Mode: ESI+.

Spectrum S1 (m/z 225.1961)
69.0699 ... 18 <C5H9+>
81.0699 ... 17 <C6H9+>
83.0856 ... 28 <C6H11+ (*C1CCCCC1)>
95.0857 ... 56 <C7H11+>
97.1008 ... 22 <C7H13+>
100.1122 ... 269 <C6H14N+ (*NC1CCCCC1)>
107.0850 ... 26 <C8H11+>
109.1013 ... 59 <C8H13+>
121.1011 ... 26 <C9H13+>
147.1183 ... 15
149.1331 ... 31 <C11H17+ (C2H8N2O lost)>
189.1637 ... 31
207.1381 ... 17
207.1744 ... 18
208.1712 ... 15
225.1961 ... 1000 <C13H25N2O+ (precursor)>
Call: [M+H]+ of C13H24N2O: Dicyclohexylurea, O=C(NC1CCCCC1)NC1CCCCC1. Estimated probability 0.91. RT = 2.7 min.
Chance of each structure for C13H24N2O [M+H]+: Dicyclohexylurea, O=C(NC1CCCCC1)NC1CCCCC1, p=91% | not listed, p=9%

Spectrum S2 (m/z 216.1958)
81.0705 ... 203 <C6H9+>
83.0856 ... 304 <C6H11+>
85.0651 ... 43 <C5H9O+>
95.0859 ... 69 <C7H11+>
97.0655 ... 174 <C6H9O+>
97.1014 ... 326 <C7H13+>
107.0855 ... 235 <C8H11+>
109.1017 ... 70 <C8H13+>
111.0806 ... 62 <C7H11O+>
114.0919 ... 45 <C6H12NO+>
121.1022 ... 166 <C9H13+ (C3H13NO2 lost)>
125.0968 ... 138
135.1175 ... 64 <C10H15+ (C2H11NO2 lost)>
139.1127 ... 49 <C9H15O+ (C3H11NO lost)>
163.1482 ... 1000 <C12H19+ (2 H2O + NH3 lost)>
181.1588 ... 604 <C12H21O+ (H2O + NH3 lost)>
198.1853 ... 400 <C12H24NO+ (H2O lost)>
212.8372 ... 207
212.8621 ... 62
216.1972 ... 64 <C12H26NO2+ (precursor)>
Call: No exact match. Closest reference: 3-hydroxylauric acid, CCCCCCCCCC(O)CC(=O)O ([M+H]+ 217.1798), shifted by -0.9840 (+HN -O). Formula C12H25NO2, [M+H]+. Most simply O replaced by NH (such as acid to amide), position undetermined. Treat the relationship as a lead only. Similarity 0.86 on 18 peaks. RT = 2.7 min

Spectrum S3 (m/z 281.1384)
57.0337 ... 54 <C3H5O+>
57.0699 ... 80 <C4H9+>
69.0336 ... 257 <C4H5O+>
83.0489 ... 124 <C5H7O+>
85.0282 ... 90 <C4H5O2+>
89.0599 ... 203 <C4H9O2+>
91.0388 ... 44 <C3H7O3+>
99.0441 ... 43 <C5H7O2+>
101.0597 ... 54 <C5H9O2+>
107.0855 ... 252 <C8H11+>
111.0440 ... 84 <C6H7O2+>
123.0799 ... 56 <C8H11O+>
129.0546 ... 136 <C6H9O3+>
135.0805 ... 1000 <C9H11O+>
143.0877 ... 109
147.0656 ... 49 <C6H11O4+>
Call: Ion formula C15H21O5+; adduct and structure open. Estimated probability 1.00. RT = 2.7 min.
Chance of each structure for C15H22O6 [M+H-H2O]+: Cc1ccc(C2OC(CO)C(O)C(C(O)CO)O2)cc1C, p=27% | Cc1ccc(C2OCC(O)C(C(O)C(O)CO)O2)cc1C, p=9% | Cc1ccc(C2OCC(O)C(C(O)C(O)CO)O2)c(C)c1, p=7% | not listed, p=57%

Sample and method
Organism or sample type: Komagataella phaffii
Mass spectrometer: Q Exactive HF
Sample: material: yeast cells lipid extract; method: 2D HILIC-RP LC-MS/MS, positive mode, Q Exactive HF, data-dependent
Project: Komagataella phaffii lipids 2D RP HILIC
Keywords: yeast, RP, HILIC, lipids
MassIVE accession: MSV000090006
